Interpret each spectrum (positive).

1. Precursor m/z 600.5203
127.1099|2
183.1741|2 "C12H23O+"
299.2579|2 "C18H35O3+"
309.2422|3 "C19H33O3+"
309.2823|3
315.2790|2
327.2544|5 "C19H35O4+"
327.2758|3
355.2856|9 "C21H39O4+"
383.3161|36 "C23H43O4+"
411.3505|5
415.2448|2
415.2584|4
415.2797|2
439.3782|27 "C27H51O4+"
467.4054|4
467.4288|2
495.4521|2
565.5140|16
565.5491|2
583.5186|2
600.5143|100 "C35H70NO6+ precursor"
Which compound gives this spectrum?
triacylglycerol; TG 32:0; C35H66O6; [M+NH4]+. Retention 465 s.

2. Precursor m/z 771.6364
264.2682|4 "C18H34N+"
612.6113|18 "C42H78NO+"
630.6160|73 "C42H80NO2+"
710.5786|3
753.6345|11
771.6387|100 "C44H88N2O6P+ precursor"
Which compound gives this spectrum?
Likely formula C44H87N2O6P ([M+H]+, ion C44H88N2O6P+). Likely class: Organic phosphoric acids and derivatives. Retention 466 s.

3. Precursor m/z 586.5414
313.2738|100 "C19H37O3+"
551.5038|85 "C35H67O4+"
569.5151|7 "C35H69O5+"
586.5403|19 "C35H72NO5+ precursor"
Identity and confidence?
diacylglycerol; DG 16:0_16:0; C35H68O5; [M+NH4]+. The spectrum gives chain length, not branching or attachment site. Retention 467 s.

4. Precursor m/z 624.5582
313.2721|10 "C19H37O3+"
325.2731|44 "C20H37O3+"
327.2898|5 "C20H39O3+"
337.2738|4 "C21H37O3+"
339.2878|53 "C21H39O3+"
351.2910|7 "C22H39O3+"
589.5185|100 "C38H69O4+"
606.6044|7
607.5299|8 "C38H71O5+"
624.5548|82 "C38H74NO5+ precursor"
What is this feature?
Head-group and chain ions give diacylglycerol: DG 17:1_18:1, C38H70O5, [M+NH4]+. Chain lengths come from the fragments; sn-positions and double-bond positions are open. Retention 467 s.

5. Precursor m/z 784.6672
264.2679|20 "C18H34N+"
282.2794|5 "C18H36NO+"
574.5919|4 "C39H76NO+"
586.5926|23 "C40H76NO+"
588.6085|5 "C40H78NO+"
604.6024|65 "C40H78NO2+"
622.6143|11 "C40H80NO3+"
766.6550|100 "C46H88NO7+"
784.6653|21 "C46H90NO8+ precursor"
What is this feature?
Likely formula C46H89NO8 ([M+H]+, ion C46H90NO8+). Likely class: Sphingolipids. Retention 471 s.

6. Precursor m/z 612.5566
313.2733|76 "C19H37O3+"
339.2890|75 "C21H39O3+"
577.5176|100 "C37H69O4+"
595.5293|12 "C37H71O5+"
612.5550|13 "C37H74NO5+ precursor"
What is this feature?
[M+NH4]+ of DG 16:0_18:1, C37H70O5 (rule-based lipid annotation). Chain lengths come from the fragments; sn-positions and double-bond positions are open. Retention 473 s.

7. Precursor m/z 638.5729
265.2532|6 "C18H33O+"
339.2892|83 "C21H39O3+"
603.5341|100 "C39H71O4+"
620.5988|5
621.5459|16 "C39H73O5+"
638.5725|15 "C39H76NO5+ precursor"
Identity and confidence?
diacylglycerol; DG 18:1_18:1; C39H72O5; [M+NH4]+. Retention 478 s.

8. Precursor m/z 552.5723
264.2686|3 "C18H34N+"
268.2990|32 "C18H38N+"
284.2960|10 "C18H38NO+"
286.3112|4 "C18H40NO+"
534.5593|34 "C36H72NO+"
535.5434|3 "C36H71O2+"
552.5720|100 "C36H74NO2+ precursor"
Identity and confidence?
Likely formula C36H73NO2 ([M+H]+, ion C36H74NO2+). Retention 480 s.
Possible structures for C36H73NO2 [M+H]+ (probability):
- N-[(2S,3R)-3-hydroxyoctadecan-2-yl]octadecanamide, CCCCCCCCCCCCCCCCCC(=O)NC(C)C(O)CCCCCCCCCCCCCCC: 0.30
- N-(12-hydroxyoctadecyl)octadecanamide, CCCCCCCCCCCCCCCCCC(=O)NCCCCCCCCCCCC(O)CCCCCC: 0.04
- none of these: 0.66

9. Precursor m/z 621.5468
265.2554|10
339.2895|100 "C21H39O3+"
586.5274|6
603.5372|94 "C39H71O4+"
604.5399|15
621.5474|88 "C39H73O5+ precursor"
Which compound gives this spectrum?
Ion formula C39H73O5+; adduct and structure open. Likely class: Glycerolipids. Retention 480 s.

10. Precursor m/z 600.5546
313.2723|55 "C19H37O3+"
327.2908|42 "C20H39O3+"
415.2567|5
565.5202|100 "C36H69O4+"
583.5331|10 "C36H71O5+"
600.5603|45 "C36H74NO5+ precursor"
What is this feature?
Head-group and chain ions give diacylglycerol: DG 16:0_17:0, C36H70O5, [M+NH4]+. Branching and the place of the chain on the backbone are not determined. Retention 485 s.

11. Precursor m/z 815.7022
125.0002|4 "C2H6O4P+"
184.0730|38 "C5H15NO4P+"
184.8573|3
184.9630|2
185.0664|3
185.1682|2
797.6917|14 "C47H94N2O5P+"
813.0995|6
815.6998|100 "C47H96N2O6P+ precursor"
What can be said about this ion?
Lipid: SM 42:1;O2 (C47H95N2O6P, [M+H]+). Retention 486 s.

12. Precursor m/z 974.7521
264.2687|14 "C18H34N+"
614.6248|12 "C42H80NO+"
632.6349|86 "C42H82NO2+"
650.6444|16 "C42H84NO3+"
794.6864|4 "C48H92NO7+"
956.7408|96 "C54H102NO12+"
974.7545|100 "C54H104NO13+ precursor"
Annotation?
Likely formula C54H103NO13 ([M+H]+, ion C54H104NO13+). Likely class: Sphingolipids. Retention 487 s.

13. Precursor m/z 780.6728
250.2556|1
252.2701|1 "C17H34N+"
264.2685|11 "C18H34N+"
282.2768|1
389.3062|1 "C25H41O3+"
392.2974|1 "C27H38NO+"
444.3272|1
600.6068|7 "C41H78NO+"
602.6085|1
602.6308|1
618.6179|3 "C41H80NO2+"
737.5489|3
745.6420|1
778.1921|1
780.6721|100 "C47H90NO7+ precursor"
Annotation?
Likely formula C47H91NO8 ([M+H-H2O]+, ion C47H90NO7+). Retention 487 s.

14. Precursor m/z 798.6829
264.2689|22 "C18H34N+"
600.6075|15 "C41H78NO+"
618.6195|47 "C41H80NO2+"
636.6287|7 "C41H82NO3+"
780.6724|100 "C47H90NO7+"
798.6827|43 "C47H92NO8+ precursor"
What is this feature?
Likely formula C47H91NO8 ([M+H]+, ion C47H92NO8+). Likely class: Sphingolipids. Retention 487 s.

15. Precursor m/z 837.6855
654.6154|13
778.6085|25 "C44H86NNaO6P+"
837.6811|100 "C47H95N2NaO6P+ precursor"
Identity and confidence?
Lipid SM 42:1;O2 (C47H95N2O6P, [M+Na]+); chains and positions are not fixed. Retention 488 s.

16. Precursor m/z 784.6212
184.0738|1 "C5H15NO4P+"
264.2679|1 "C18H34N+"
307.2977|1 "C21H39O+"
339.2898|2 "C21H39O3+"
364.2603|1 "C18H39NO4P+"
365.3047|3 "C23H41O3+"
390.2767|5
392.2911|9 "C20H43NO4P+"
393.3373|18 "C25H45O3+"
395.3503|11 "C25H47O3+"
420.3254|2
421.3675|3 "C27H49O3+"
446.3412|2 "C24H49NO4P+"
516.3463|1 "C27H51NO6P+"
599.5031|3
604.6029|2 "C40H78NO2+"
643.6025|11 "C43H79O3+"
766.6515|6
784.6208|100 "C45H87NO7P+ precursor"
What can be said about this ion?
Ion formula C45H87NO7P+; adduct and structure open. Likely class: Glycerophospholipids. Retention 491 s.

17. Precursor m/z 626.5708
313.2741|9 "C19H37O3+"
327.2902|32 "C20H39O3+"
339.2900|35 "C21H39O3+"
353.3055|9 "C22H41O3+"
591.5357|100 "C38H71O4+"
609.5432|8 "C38H73O5+"
626.5724|54 "C38H76NO5+ precursor"
Which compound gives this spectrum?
Lipid: DG 17:0_18:1 (C38H72O5, [M+NH4]+). Retention 493 s.

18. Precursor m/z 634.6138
250.2526|11 "C17H32N+"
262.2530|5 "C18H32N+"
264.2686|30 "C18H34N+"
598.5936|9 "C41H76NO+"
616.6031|100 "C41H78NO2+"
634.6111|46 "C41H80NO3+ precursor"
What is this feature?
Lipid: Cer 41:2;O2 (C41H79NO3, [M+H]+). Retention 496 s.

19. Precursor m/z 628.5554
264.2666|9
313.2744|5 "C19H37O3+"
327.2540|7 "C19H35O4+"
327.3284|7
329.3252|16
339.2916|14
343.2793|7
355.2848|100 "C21H39O4+"
383.3152|73 "C23H43O4+"
411.3460|61 "C25H47O4+"
439.3790|23 "C27H51O4+"
467.4117|36 "C29H55O4+"
495.4435|6
523.4766|57 "C36H61NO+•"
551.5089|15
593.5740|40
610.5876|9
611.5543|4
Best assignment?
Ion formula C37H74NO6+; adduct and structure open. Likely class: Glycerolipids. Retention 498 s.

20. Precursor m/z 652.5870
264.2687|15 "C18H34N+"
265.2719|23
266.2770|7
339.2893|23 "C21H39O3+"
353.3058|26 "C22H41O3+"
537.4915|5
537.5172|6
616.6316|13
617.5480|84 "C40H73O4+"
634.6389|100
635.5554|8
635.5995|4
Best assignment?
Level 3: DG 18:1_19:1 | C40H74O5 | [M+NH4]+. Chain lengths come from the fragments; sn-positions and double-bond positions are open. Retention 498 s.

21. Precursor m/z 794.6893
252.2686|2 "C17H34N+"
264.2685|13 "C18H34N+"
282.2799|2 "C18H36NO+"
368.3887|1 "C24H50NO+"
444.3315|1 "C24H46NO6+"
602.6249|2 "C41H80NO+"
614.6249|12 "C42H80NO+"
616.6396|4 "C42H82NO+"
632.6350|5 "C42H82NO2+"
792.1525|1
794.6859|100 "C48H92NO7+ precursor"
Which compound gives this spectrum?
Likely formula C48H93NO8 ([M+H-H2O]+, ion C48H92NO7+). Likely class: Sphingolipids. Retention 499 s.

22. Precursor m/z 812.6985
264.2679|16 "C18H34N+"
282.2795|5 "C18H36NO+"
602.6241|5 "C41H80NO+"
614.6229|24 "C42H80NO+"
616.6400|6 "C42H82NO+"
632.6329|61 "C42H82NO2+"
650.6452|13 "C42H84NO3+"
794.6852|100 "C48H92NO7+"
812.6965|18 "C48H94NO8+ precursor"
Identity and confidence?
Likely formula C48H93NO8 ([M+H]+, ion C48H94NO8+). Likely class: Sphingolipids. Retention 499 s.

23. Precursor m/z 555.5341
313.2741|98 "C19H37O3+"
537.5242|100 "C35H69O3+"
555.5334|35 "C35H71O4+ precursor"
What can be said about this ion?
Ion formula C35H71O4+; adduct and structure open. Likely class: Glycerolipids. Retention 501 s.

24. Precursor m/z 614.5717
313.2744|61 "C19H37O3+"
341.3058|62 "C21H41O3+"
579.5359|100 "C37H71O4+"
597.5493|9 "C37H73O5+"
614.5722|22 "C37H76NO5+ precursor"
Identity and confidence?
Level 3: DG 16:0_18:0 | C37H72O5 | [M+NH4]+. Retention 501 s.

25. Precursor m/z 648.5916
217.1947|4 "C16H25+"
264.2688|22 "C18H34N+"
297.2570|11 "C22H33+"
315.2690|24 "C22H35O+"
389.3060|60
391.3208|14 "C25H43O3+"
612.6069|6
613.5555|52 "C41H73O3+"
630.6187|51
631.5667|100 "C41H75O4+"
648.6003|47 "C41H78NO4+ precursor"
What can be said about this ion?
Ion formula C41H78NO4+; adduct and structure open. Likely class: Glycerolipids. Retention 501 s.

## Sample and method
Species: Mus musculus
Run details: genotype: wild type; method: QTOF positive mode; material: macrophages; treatment: palmitate + oleate
Data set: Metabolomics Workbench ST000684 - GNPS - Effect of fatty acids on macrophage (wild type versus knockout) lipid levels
